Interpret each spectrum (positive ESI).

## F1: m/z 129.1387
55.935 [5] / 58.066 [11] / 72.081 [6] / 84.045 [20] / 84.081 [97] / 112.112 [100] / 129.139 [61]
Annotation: The ion is C7H17N2+. Possibly formed in the source. Confidence 1.00. Retention time: 0.2 min.
Annotated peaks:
- 129.139 precursor
- 112.112 C7H14N+
- 84.081 C5H10N+
- 72.081 C4H10N+
- 58.066 C3H8N+

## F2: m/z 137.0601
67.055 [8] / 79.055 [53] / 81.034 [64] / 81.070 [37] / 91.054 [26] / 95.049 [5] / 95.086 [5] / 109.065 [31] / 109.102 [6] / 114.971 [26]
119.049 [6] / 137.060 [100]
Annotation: The ion is C8H9O2+. Confidence 1.00. Retention time: 2.6 min.
Annotated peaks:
- 137.060 precursor
- 119.049 C8H7O+
- 109.065 C7H9O+
- 95.049 C6H7O+
- 91.054 C7H7+
- 81.070 C6H9+
- 81.034 C5H5O+
- 79.055 C6H7+
- 67.055 C5H7+

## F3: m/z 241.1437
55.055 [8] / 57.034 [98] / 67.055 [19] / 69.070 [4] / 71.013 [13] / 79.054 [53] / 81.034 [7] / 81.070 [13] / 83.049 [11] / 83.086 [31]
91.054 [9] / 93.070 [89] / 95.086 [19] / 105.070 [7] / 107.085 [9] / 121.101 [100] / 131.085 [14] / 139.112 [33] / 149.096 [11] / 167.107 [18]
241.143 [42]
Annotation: The ion is C13H21O4+. Confidence 0.99. Retention time: 3.4 min.
Annotated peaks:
- 241.143 precursor
- 167.107 C10H15O2+
- 149.096 C10H13O+
- 139.112 C9H15O+
- 131.085 C10H11+
- 121.101 C9H13+
- 107.085 C8H11+
- 105.070 C8H9+
- 95.086 C7H11+
- 93.070 C7H9+
- 91.054 C7H7+
- 83.086 C6H11+
- 83.049 C5H7O+
- 81.070 C6H9+
- 81.034 C5H5O+
- 79.054 C6H7+
- 71.013 C3H3O2+
- 69.070 C5H9+
- 67.055 C5H7+
- 57.034 C3H5O+
- 55.055 C4H7+

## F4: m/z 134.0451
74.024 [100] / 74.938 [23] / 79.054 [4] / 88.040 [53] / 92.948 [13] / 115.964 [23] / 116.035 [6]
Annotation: [M+H]+ of C4H7NO4: Aspartic acid, NC(CC(=O)O)C(=O)O. Likely class: Carboxylic acids and derivatives. Confidence 0.92. Retention time: 2.7 min.
Annotated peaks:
- 116.035 C4H6NO3+
- 88.040 C3H6NO2+
- 74.024 C2H4NO2+
Chance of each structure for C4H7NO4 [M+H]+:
- Aspartic acid, NC(CC(=O)O)C(=O)O 92%
- none of these 8%

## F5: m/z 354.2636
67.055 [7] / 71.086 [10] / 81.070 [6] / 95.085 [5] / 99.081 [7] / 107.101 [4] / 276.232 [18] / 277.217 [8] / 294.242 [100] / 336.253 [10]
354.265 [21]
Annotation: The ion is C20H36NO4+. Confidence 1.00. Retention time: 4.1 min.
Annotated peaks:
- 354.265 precursor
- 336.253 C20H34NO3+
- 294.242 C18H32NO2+
- 277.217 C18H29O2+
- 276.232 C18H30NO+
- 99.081 C6H11O+
- 95.085 C7H11+
- 81.070 C6H9+
- 71.086 C5H11+
- 67.055 C5H7+

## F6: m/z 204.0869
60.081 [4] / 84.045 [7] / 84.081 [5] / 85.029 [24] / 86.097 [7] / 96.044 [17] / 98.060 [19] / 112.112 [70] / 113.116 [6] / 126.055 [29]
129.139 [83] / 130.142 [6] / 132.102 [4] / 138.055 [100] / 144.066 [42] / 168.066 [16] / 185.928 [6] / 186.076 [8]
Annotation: The ion is C8H14NO5+. Likely class: Organooxygen compounds. Confidence 1.00. Retention time: 0.6 min.
Annotated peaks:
- 186.076 C8H12NO4+
- 168.066 C8H10NO3+
- 144.066 C6H10NO3+
- 138.055 C7H8NO2+
- 132.102 C6H14NO2+
- 126.055 C6H8NO2+
- 98.060 C5H8NO+
- 96.044 C5H6NO+
- 86.097 C5H12N+
- 85.029 C4H5O2+
- 84.081 C5H10N+
- 84.045 C4H6NO+
- 60.081 C3H10N+

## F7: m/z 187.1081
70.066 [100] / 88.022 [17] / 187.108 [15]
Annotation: Ion C8H15N2O3+, likely [M+H]+ of C8H14N2O3; structure open. Likely class: Carboxylic acids and derivatives. Confidence 0.95. Retention time: 2.2 min.
Annotated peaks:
- 187.108 precursor
- 70.066 C4H8N+
Chance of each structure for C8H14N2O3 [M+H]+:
- H-pro-ala-oh, CC(NC(=O)C1CCCN1)C(=O)O 41%
- none of these 59%

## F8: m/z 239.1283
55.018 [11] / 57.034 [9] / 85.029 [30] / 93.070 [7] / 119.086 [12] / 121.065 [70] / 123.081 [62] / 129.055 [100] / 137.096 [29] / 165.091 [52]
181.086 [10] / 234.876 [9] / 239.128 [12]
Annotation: The ion is C13H19O4+. Confidence 0.99. Retention time: 3.0 min.
Annotated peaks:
- 239.128 precursor
- 181.086 C10H13O3+
- 165.091 C10H13O2+
- 137.096 C9H13O+
- 129.055 C6H9O3+
- 123.081 C8H11O+
- 121.065 C8H9O+
- 119.086 C9H11+
- 93.070 C7H9+
- 85.029 C4H5O2+
- 57.034 C3H5O+
- 55.018 C3H3O+

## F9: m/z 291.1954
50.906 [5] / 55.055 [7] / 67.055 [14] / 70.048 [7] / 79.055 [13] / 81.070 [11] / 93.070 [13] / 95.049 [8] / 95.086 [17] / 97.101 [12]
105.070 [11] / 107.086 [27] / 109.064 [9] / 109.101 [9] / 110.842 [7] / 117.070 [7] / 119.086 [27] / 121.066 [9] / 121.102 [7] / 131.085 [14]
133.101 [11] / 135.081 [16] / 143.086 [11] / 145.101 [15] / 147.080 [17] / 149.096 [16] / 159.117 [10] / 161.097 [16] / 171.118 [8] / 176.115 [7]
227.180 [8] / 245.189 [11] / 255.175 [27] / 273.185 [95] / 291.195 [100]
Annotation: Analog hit: FA 18:2;O3 | [M+H-2H2O]+ | delta -2.0157 | -H2. 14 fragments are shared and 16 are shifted. That gives C18H27O3+. The scaffold is a hypothesis. Retention time: 4.2 min.
Annotated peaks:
- 291.195 precursor
- 273.185 C18H25O2+
- 255.175 C18H23O+
- 227.180 C17H23+
- 161.097 C11H13O+
- 159.117 C12H15+
- 149.096 C10H13O+
- 147.080 C10H11O+
- 145.101 C11H13+
- 143.086 C11H11+
- 135.081 C9H11O+
- 133.101 C10H13+
- 131.085 C10H11+
- 121.102 C9H13+
- 121.066 C8H9O+
- 119.086 C9H11+
- 117.070 C9H9+
- 109.101 C8H13+
- 109.064 C7H9O+
- 107.086 C8H11+
- 105.070 C8H9+
- 97.101 C7H13+
- 95.086 C7H11+
- 95.049 C6H7O+
- 93.070 C7H9+
- 81.070 C6H9+
- 79.055 C6H7+
- 67.055 C5H7+
- 55.055 C4H7+

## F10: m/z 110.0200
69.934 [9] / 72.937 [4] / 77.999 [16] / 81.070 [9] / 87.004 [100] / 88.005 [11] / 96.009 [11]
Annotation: Unassigned. Retention time: 2.1 min.

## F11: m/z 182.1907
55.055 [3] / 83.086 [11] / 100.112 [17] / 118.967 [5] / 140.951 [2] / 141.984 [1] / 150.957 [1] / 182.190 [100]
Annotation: The ion is C12H24N+. Likely class: Organonitrogen compounds. Confidence 1.00. Retention time: 2.9 min.
Annotated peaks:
- 182.190 precursor
- 100.112 C6H14N+
- 83.086 C6H11+
- 55.055 C4H7+

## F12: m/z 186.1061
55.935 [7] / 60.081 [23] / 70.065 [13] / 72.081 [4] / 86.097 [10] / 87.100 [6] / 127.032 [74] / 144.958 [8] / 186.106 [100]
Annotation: The ion is C8H16N3S+. Possibly formed in the source. Confidence 0.99. Retention time: 0.4 min.
Annotated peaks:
- 186.106 precursor
- 127.032 C5H7N2S+
- 86.097 C5H12N+
- 72.081 C4H10N+
- 70.065 C4H8N+
- 60.081 C3H10N+

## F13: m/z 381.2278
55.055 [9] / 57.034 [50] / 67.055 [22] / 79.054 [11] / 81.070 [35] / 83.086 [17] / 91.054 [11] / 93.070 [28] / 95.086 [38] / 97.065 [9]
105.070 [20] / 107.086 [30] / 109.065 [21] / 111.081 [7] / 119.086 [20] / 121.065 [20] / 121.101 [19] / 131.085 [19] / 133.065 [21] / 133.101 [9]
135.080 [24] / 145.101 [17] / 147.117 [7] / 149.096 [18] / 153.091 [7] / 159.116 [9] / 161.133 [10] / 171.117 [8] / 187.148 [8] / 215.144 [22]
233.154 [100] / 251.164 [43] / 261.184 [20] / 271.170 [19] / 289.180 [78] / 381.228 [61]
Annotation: Best ion formula, uncertain: C21H33O6+. Confidence 0.54. Retention time: 3.9 min.
Annotated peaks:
- 381.228 precursor
- 289.180 C18H25O3+
- 271.170 C18H23O2+
- 251.164 C15H23O3+
- 233.154 C15H21O2+
- 215.144 C15H19O+
- 187.148 C14H19+
- 171.117 C13H15+
- 161.133 C12H17+
- 159.116 C12H15+
- 153.091 C9H13O2+
- 149.096 C10H13O+
- 147.117 C11H15+
- 145.101 C11H13+
- 135.080 C9H11O+
- 133.101 C10H13+
- 133.065 C9H9O+
- 131.085 C10H11+
- 121.101 C9H13+
- 121.065 C8H9O+
- 119.086 C9H11+
- 111.081 C7H11O+
- 109.065 C7H9O+
- 107.086 C8H11+
- 105.070 C8H9+
- 97.065 C6H9O+
- 95.086 C7H11+
- 93.070 C7H9+
- 91.054 C7H7+
- 83.086 C6H11+
- 81.070 C6H9+
- 79.054 C6H7+
- 67.055 C5H7+
- 57.034 C3H5O+
- 55.055 C4H7+

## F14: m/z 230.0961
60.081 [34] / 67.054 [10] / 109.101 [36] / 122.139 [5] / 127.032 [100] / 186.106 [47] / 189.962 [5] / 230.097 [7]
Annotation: The ion is C9H16N3O2S+. Likely class: Carboxylic acids and derivatives. Confidence 1.00. Retention time: 3.7 min.
Annotated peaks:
- 230.097 precursor
- 186.106 C8H16N3S+
- 127.032 C5H7N2S+
- 109.101 C8H13+
- 67.054 C5H7+
- 60.081 C3H10N+

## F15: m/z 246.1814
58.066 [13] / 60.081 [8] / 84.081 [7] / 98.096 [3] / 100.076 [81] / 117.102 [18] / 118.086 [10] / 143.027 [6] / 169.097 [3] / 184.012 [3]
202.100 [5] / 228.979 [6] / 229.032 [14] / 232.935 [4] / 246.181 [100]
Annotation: The ion is C11H24N3O3+. Likely class: Carboxylic acids and derivatives. Confidence 1.00. Retention time: 0.3 min.
Annotated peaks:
- 246.181 precursor
- 169.097 C8H13N2O2+
- 118.086 C5H12NO2+
- 117.102 C5H13N2O+
- 100.076 C5H10NO+
- 98.096 C6H12N+
- 84.081 C5H10N+
- 60.081 C3H10N+
- 58.066 C3H8N+
Chance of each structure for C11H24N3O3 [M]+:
- C[N+](C)(C)CC(=O)NCCCCC(N)C(=O)O 22%
- C[N+](C)(C)CC(=O)NC(CCCCN)C(=O)O (in silico) 12%
- none of these 66%

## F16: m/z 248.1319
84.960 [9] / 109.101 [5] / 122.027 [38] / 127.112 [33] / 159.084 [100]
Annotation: Ion C11H22NO3S+, likely [M+H]+ of C11H21NO3S; structure open. Likely class: Carboxylic acids and derivatives. Confidence 0.99. Retention time: 3.0 min.
Annotated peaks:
- 159.084 C8H15OS+
- 127.112 C8H15O+
- 122.027 C3H8NO2S+
- 109.101 C8H13+
Chance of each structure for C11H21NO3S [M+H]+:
- CCCCCC(=O)CCSCC(N)C(=O)O (in silico) 10%
- none of these 90%

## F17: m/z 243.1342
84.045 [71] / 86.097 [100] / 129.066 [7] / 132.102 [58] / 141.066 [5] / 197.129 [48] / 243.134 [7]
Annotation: The ion is C11H19N2O4+. Likely class: Carboxylic acids and derivatives. Confidence 1.00. Retention time: 0.6 min.
Annotated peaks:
- 243.134 precursor
- 197.129 C10H17N2O2+
- 141.066 C6H9N2O2+
- 132.102 C6H14NO2+
- 129.066 C5H9N2O2+
- 86.097 C5H12N+
- 84.045 C4H6NO+

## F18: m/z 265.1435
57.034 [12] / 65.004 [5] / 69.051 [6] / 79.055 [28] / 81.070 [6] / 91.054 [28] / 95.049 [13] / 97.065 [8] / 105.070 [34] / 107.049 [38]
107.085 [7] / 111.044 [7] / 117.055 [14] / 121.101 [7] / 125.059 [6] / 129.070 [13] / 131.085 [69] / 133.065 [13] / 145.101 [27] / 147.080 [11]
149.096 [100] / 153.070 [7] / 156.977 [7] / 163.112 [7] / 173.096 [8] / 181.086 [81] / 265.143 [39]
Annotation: The ion is C15H21O4+. Confidence 0.99. Retention time: 3.6 min.
Annotated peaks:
- 265.143 precursor
- 181.086 C10H13O3+
- 173.096 C12H13O+
- 163.112 C11H15O+
- 153.070 C12H9+
- 149.096 C10H13O+
- 147.080 C10H11O+
- 145.101 C11H13+
- 133.065 C9H9O+
- 131.085 C10H11+
- 129.070 C10H9+
- 125.059 C7H9O2+
- 121.101 C9H13+
- 117.055 C5H9O3+
- 111.044 C6H7O2+
- 107.085 C8H11+
- 107.049 C7H7O+
- 105.070 C8H9+
- 97.065 C6H9O+
- 95.049 C6H7O+
- 91.054 C7H7+
- 81.070 C6H9+
- 79.055 C6H7+
- 57.034 C3H5O+

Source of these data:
Source: Mus musculus
MS platform: Q Exactive
Study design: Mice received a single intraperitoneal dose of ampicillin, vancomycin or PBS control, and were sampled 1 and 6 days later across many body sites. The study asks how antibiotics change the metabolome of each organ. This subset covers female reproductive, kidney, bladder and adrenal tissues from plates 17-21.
Material: uterus
Sex: female
Method: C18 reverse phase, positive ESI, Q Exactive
Extract: methanol-water (1:1)
Dataset: ABX 3D Mouse Plates 17-21
Tags: Antibiotics, mouse models
Repository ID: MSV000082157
